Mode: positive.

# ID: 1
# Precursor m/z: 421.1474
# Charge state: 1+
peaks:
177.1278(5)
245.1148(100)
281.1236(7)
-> The ion is C19H26NaO9+. Confidence 0.95. Energy setting: 50.
Assigned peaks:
177.1278 C12H17O+
245.1148 C13H18NaO3+
281.1236 C11H21O8+

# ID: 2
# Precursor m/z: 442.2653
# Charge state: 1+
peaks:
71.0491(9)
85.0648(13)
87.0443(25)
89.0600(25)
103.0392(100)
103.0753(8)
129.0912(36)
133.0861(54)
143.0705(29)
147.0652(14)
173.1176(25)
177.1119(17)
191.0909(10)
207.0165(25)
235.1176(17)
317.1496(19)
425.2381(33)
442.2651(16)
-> The ion is C19H40NO10+. Confidence 1.00. Energy setting: 20.
Assigned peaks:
71.0491 C4H7O+
85.0648 C5H9O+
87.0443 C4H7O2+
89.0600 C4H9O2+
103.0392 C4H7O3+
103.0753 C5H11O2+
129.0912 C7H13O2+
133.0861 C6H13O3+
143.0705 C7H11O3+
147.0652 C6H11O4+
173.1176 C9H17O3+
177.1119 C8H17O4+
191.0909 C8H15O5+
235.1176 C10H19O6+
425.2381 C19H37O10+
442.2651 precursor

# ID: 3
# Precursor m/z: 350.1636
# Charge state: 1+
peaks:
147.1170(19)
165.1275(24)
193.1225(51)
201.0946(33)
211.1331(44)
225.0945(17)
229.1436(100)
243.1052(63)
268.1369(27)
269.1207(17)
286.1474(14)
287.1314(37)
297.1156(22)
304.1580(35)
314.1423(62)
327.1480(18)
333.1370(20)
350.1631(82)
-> Ion C15H28NO6S+, likely [M+H]+ of C15H27NO6S; structure open. Class: Carboxylic acids and derivatives. Confidence 0.98. Energy setting: 20.
Assigned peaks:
147.1170 C11H15+
165.1275 C11H17O+
193.1225 C12H17O2+
201.0946 C10H17O2S+
211.1331 C12H19O3+
225.0945 C12H17O2S+
229.1436 C12H21O4+
243.1052 C12H19O3S+
268.1369 C14H22NO2S+
269.1207 C14H21O3S+
286.1474 C14H24NO3S+
287.1314 C14H23O4S+
297.1156 C15H21O4S+
304.1580 C14H26NO4S+
314.1423 C15H24NO4S+
333.1370 C15H25O6S+
350.1631 precursor
Structure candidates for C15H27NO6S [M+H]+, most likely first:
NC(CSC(CCCCCCCCC(=O)O)CC(=O)O)C(=O)O (in silico): 10%
not listed: 90%

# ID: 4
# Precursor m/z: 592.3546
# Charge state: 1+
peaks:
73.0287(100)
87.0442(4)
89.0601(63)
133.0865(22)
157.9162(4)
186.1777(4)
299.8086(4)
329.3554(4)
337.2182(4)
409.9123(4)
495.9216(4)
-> Ion C25H54NO14+, likely [M+NH4]+ of C25H50O14; structure open. Class: Carboxylic acids and derivatives. Confidence 0.94. Energy setting: 40.
Assigned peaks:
73.0287 C3H5O2+
87.0442 C4H7O2+
89.0601 C4H9O2+
133.0865 C6H13O3+
Structure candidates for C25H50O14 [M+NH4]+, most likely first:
O=COCCOCCOCCOCCOCCOCCOCCOCCOCCOCCOCCOCCO (in silico): 19%
COC(=O)COCCOCCOCCOCCOCCOCCOCCOCCOCCOCCOCCO: 5%
O=C(O)CCOCCOCCOCCOCCOCCOCCOCCOCCOCCOCCOCCO: 4%
not listed: 72%

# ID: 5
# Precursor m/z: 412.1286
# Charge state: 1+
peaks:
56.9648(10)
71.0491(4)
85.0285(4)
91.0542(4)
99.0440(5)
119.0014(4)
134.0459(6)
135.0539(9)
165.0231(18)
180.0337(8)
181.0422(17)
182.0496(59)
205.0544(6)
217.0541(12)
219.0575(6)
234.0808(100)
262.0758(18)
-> Ion C16H22N5O6S+, likely [M+H]+ of C16H21N5O6S; structure open. Class: Purine nucleosides. Confidence 0.91. Energy setting: 60.
Assigned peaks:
71.0491 C4H7O+
85.0285 C4H5O2+
91.0542 C7H7+
99.0440 C5H7O2+
165.0231 C6H5N4S+
181.0422 C6H7N5S+•
182.0496 C6H8N5S+
205.0544 C9H9N4S+
262.0758 C11H12N5OS+
Structure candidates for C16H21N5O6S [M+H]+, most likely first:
CSc1nc(NCC=C(C)C(=O)O)c2ncn(C3OC(CO)C(O)C3O)c2n1 (in silico): 17%
not listed: 83%

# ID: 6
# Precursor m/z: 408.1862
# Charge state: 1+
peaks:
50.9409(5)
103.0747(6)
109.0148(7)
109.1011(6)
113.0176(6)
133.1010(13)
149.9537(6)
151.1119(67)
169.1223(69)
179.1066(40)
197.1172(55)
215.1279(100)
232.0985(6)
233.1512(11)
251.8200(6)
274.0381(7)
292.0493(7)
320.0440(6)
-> Ion C17H30NO10+, likely [M+NH4]+ of C17H26O10; structure open. Confidence 0.96. Energy setting: 25.
Assigned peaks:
103.0747 C5H11O2+
109.1011 C8H13+
133.1010 C10H13+
151.1119 C10H15O+
169.1223 C10H17O2+
179.1066 C11H15O2+
197.1172 C11H17O3+
215.1279 C11H19O4+

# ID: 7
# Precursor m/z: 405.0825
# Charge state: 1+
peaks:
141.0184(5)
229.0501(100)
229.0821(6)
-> Ion C19H17O10+, likely [M+H]+ of C19H16O10; structure open. Confidence 0.91. Energy setting: 25.
Assigned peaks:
141.0184 C6H5O4+
229.0501 C13H9O4+
Structure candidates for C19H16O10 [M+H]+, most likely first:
Euxanthic acid, O=C(O)C1OC(Oc2ccc3oc4cccc(O)c4c(=O)c3c2)C(O)C(O)C1O: 10%
O=C(O)C1OC(Oc2ccc3c(c2)oc(=O)c2cc(O)ccc23)C(O)C(O)C1O: 6%
urolithin A 8-O-glucuronide, O=C(O)C1OC(Oc2ccc3c(c2)c(=O)oc2cc(O)ccc23)C(O)C(O)C1O: 4%
not listed: 80%

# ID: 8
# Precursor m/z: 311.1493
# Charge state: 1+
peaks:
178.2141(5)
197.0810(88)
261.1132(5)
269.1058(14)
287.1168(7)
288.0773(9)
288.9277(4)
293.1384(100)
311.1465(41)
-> Ion C16H23O6+, likely [M+H]+ of C16H22O6; structure open. Confidence 0.91. Energy setting: 10.
Assigned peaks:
197.0810 C10H13O4+
261.1132 C15H17O4+
293.1384 C16H21O5+
311.1465 precursor
Structure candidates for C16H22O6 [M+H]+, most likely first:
COc1c(O)c(C)c(CC=C(C)CCC(=O)O)c(O)c1OC: 9%
COc1c(O)c(C)c2c(c1OC)OC(C)(CCC(=O)O)CC2: 3%
not listed: 88%

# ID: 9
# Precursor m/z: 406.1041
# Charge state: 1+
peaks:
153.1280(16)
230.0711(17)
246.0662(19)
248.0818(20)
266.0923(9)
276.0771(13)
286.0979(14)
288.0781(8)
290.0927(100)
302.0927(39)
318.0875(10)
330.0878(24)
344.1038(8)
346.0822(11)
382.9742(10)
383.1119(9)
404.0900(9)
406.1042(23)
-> Best ion formula, uncertain: C21H16N3O6+. Confidence 0.72. Energy setting: 25.
Assigned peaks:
230.0711 C15H8N3+
246.0662 C15H8N3O+
248.0818 C15H10N3O+
266.0923 C15H12N3O2+
276.0771 C16H10N3O2+
286.0979 C18H12N3O+
288.0781 C17H10N3O2+
290.0927 C17H12N3O2+
302.0927 C18H12N3O2+
318.0875 C18H12N3O3+
330.0878 C19H12N3O3+
344.1038 C20H14N3O3+
346.0822 C19H12N3O4+
406.1042 precursor

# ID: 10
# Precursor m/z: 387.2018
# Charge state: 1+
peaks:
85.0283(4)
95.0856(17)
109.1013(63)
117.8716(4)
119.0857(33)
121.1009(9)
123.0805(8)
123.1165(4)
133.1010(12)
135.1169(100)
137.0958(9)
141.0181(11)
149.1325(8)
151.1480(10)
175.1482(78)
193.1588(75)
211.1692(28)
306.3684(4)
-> Ion C19H31O8+, likely [M+H]+ of C19H30O8; structure open. Confidence 0.93. Energy setting: 30.
Assigned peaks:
85.0283 C4H5O2+
95.0856 C7H11+
109.1013 C8H13+
119.0857 C9H11+
121.1009 C9H13+
123.0805 C8H11O+
123.1165 C9H15+
133.1010 C10H13+
135.1169 C10H15+
137.0958 C9H13O+
141.0181 C6H5O4+
149.1325 C11H17+
151.1480 C11H19+
175.1482 C13H19+
193.1588 C13H21O+
211.1692 C13H23O2+

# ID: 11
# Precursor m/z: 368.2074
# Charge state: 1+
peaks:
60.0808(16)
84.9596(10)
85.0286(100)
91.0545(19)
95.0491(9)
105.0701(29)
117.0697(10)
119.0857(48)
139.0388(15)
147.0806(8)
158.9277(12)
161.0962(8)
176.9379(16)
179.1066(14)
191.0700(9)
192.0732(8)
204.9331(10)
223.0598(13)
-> Ion C19H30NO6+, likely [M+H]+ of C19H29NO6; structure open. Class: Fatty Acyls. Confidence 0.95. Energy setting: 50.
Assigned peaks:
60.0808 C3H10N+
85.0286 C4H5O2+
91.0545 C7H7+
95.0491 C6H7O+
105.0701 C8H9+
117.0697 C9H9+
119.0857 C9H11+
139.0388 C7H7O3+
147.0806 C10H11O+
161.0962 C11H13O+
179.1066 C11H15O2+
191.0700 C11H11O3+
223.0598 C11H11O5+

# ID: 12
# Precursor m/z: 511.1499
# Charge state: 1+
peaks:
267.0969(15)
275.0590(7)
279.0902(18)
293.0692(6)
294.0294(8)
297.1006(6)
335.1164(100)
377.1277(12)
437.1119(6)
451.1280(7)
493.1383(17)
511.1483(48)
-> Precursor ion composition C22H20FN8O6+; no structure assigned. Energy setting: 20.
Assigned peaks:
335.1164 C16H12FN8+
377.1277 C18H14FN8O+
451.1280 C20H16FN8O4+
493.1383 C22H18FN8O5+
511.1483 precursor

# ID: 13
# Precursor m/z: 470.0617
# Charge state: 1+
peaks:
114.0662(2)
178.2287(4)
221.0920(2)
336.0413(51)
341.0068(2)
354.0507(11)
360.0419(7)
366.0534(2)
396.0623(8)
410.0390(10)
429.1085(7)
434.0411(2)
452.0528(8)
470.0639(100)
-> Level 4: C17H14FKN7O6+. Energy setting: 10.
Assigned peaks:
114.0662 C4H8N3O+
336.0413 C13H8FKN7O+
360.0419 C15H8FKN7O+
396.0623 C15H12FKN7O3+
410.0390 C15H11KN6O6+•
434.0411 C17H10FKN7O4+
452.0528 C17H12FKN7O5+
470.0639 precursor

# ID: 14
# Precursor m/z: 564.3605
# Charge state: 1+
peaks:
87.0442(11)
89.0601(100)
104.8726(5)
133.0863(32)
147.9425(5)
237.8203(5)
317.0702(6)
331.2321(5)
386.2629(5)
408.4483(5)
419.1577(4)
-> C24H50O13, seen as [M+NH4]+; assigned to dodecaethylene glycol, OCCOCCOCCOCCOCCOCCOCCOCCOCCOCCOCCOCCO. Class: Organooxygen compounds. Confidence 0.92. Energy setting: 40.
Assigned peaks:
87.0442 C4H7O2+
89.0601 C4H9O2+ from *CCOCCO
133.0863 C6H13O3+ from *CCOCCOCCO
Structure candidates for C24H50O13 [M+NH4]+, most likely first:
dodecaethylene glycol, OCCOCCOCCOCCOCCOCCOCCOCCOCCOCCOCCOCCO: 92%
not listed: 8%

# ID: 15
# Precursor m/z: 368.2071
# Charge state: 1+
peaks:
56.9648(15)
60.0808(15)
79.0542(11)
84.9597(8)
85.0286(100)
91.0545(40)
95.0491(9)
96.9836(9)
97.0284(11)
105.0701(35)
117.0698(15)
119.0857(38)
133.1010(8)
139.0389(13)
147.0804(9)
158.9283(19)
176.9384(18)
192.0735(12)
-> Ion C19H30NO6+, likely [M+H]+ of C19H29NO6; structure open. Class: Fatty Acyls. Confidence 0.94. Energy setting: 60.
Assigned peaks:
60.0808 C3H10N+
79.0542 C6H7+
85.0286 C4H5O2+
91.0545 C7H7+
95.0491 C6H7O+
97.0284 C5H5O2+
105.0701 C8H9+
117.0698 C9H9+
119.0857 C9H11+
133.1010 C10H13+
139.0389 C7H7O3+
147.0804 C10H11O+

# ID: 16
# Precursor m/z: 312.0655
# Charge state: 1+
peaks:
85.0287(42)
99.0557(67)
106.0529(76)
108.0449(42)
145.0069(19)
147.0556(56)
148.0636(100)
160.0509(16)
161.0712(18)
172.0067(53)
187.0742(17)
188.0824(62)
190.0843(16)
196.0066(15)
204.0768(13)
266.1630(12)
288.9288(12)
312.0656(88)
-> Ion C12H14N3O5S+, likely [M+H]+ of C12H13N3O5S; structure open. Class: Benzene and substituted derivatives. Confidence 0.92. Energy setting: 25.
Assigned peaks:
85.0287 C4H5O2+
99.0557 C4H7N2O+
106.0529 C6H6N2+•
108.0449 C6H6NO+
145.0069 C4H5N2O2S+
147.0556 C8H7N2O+
148.0636 C8H8N2O+•
160.0509 C8H6N3O+
161.0712 C9H9N2O+
172.0067 C6H6NO3S+
187.0742 C10H9N3O+•
188.0824 C10H10N3O+
196.0066 C8H6NO3S+
204.0768 C10H10N3O2+
312.0656 precursor

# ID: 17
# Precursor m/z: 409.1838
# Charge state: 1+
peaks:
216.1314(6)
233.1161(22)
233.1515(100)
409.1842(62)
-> Ion C19H30NaO8+, likely [M+Na]+ of C19H30O8; structure open. Confidence 0.94. Energy setting: 15.
Assigned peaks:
233.1161 C12H18NaO3+
233.1515 C13H22NaO2+
409.1842 precursor

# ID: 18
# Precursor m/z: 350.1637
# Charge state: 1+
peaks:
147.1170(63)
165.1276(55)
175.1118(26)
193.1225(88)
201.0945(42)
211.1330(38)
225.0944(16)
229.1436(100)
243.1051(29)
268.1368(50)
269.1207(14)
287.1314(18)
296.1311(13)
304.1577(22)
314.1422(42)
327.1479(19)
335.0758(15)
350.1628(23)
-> Ion C15H28NO6S+, likely [M+H]+ of C15H27NO6S; structure open. Confidence 0.99. Energy setting: 25.
Assigned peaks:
147.1170 C11H15+
165.1276 C11H17O+
175.1118 C12H15O+
193.1225 C12H17O2+
201.0945 C10H17O2S+
211.1330 C12H19O3+
225.0944 C12H17O2S+
229.1436 C12H21O4+
243.1051 C12H19O3S+
268.1368 C14H22NO2S+
269.1207 C14H21O3S+
287.1314 C14H23O4S+
296.1311 C15H22NO3S+
304.1577 C14H26NO4S+
314.1422 C15H24NO4S+
350.1628 precursor
Structure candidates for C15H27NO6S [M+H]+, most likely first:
NC(CSC(CCCCCCCCC(=O)O)CC(=O)O)C(=O)O (in silico): 10%
not listed: 90%

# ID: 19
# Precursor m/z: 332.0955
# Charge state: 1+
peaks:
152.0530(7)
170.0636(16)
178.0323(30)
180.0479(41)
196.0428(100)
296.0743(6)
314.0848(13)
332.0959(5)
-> Ion C17H18NO4S+, likely [M+H]+ of C17H17NO4S; structure open. Class: Benzothiazepines. Confidence 0.98. Energy setting: 20.
Assigned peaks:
152.0530 C8H10NS+
170.0636 C8H12NOS+
178.0323 C9H8NOS+
180.0479 C9H10NOS+
196.0428 C9H10NO2S+
296.0743 C17H14NO2S+
314.0848 C17H16NO3S+
332.0959 precursor
Structure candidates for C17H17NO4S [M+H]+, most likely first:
O=C1C(O)C(c2ccc(O)cc2)Sc2ccccc2N1CCO (in silico): 19%
O=C1C(O)C(c2ccccc2O)Sc2ccccc2N1CCO (in silico): 3%
not listed: 78%

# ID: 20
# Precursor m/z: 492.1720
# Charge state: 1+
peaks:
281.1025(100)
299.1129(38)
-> Ion C20H30NO13+, likely [M+NH4]+ of C20H26O13; structure open. Confidence 0.92. Energy setting: 15.
Assigned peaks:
281.1025 C14H17O6+
299.1129 C14H19O7+

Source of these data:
Organism listed for the study: Homo sapiens
Data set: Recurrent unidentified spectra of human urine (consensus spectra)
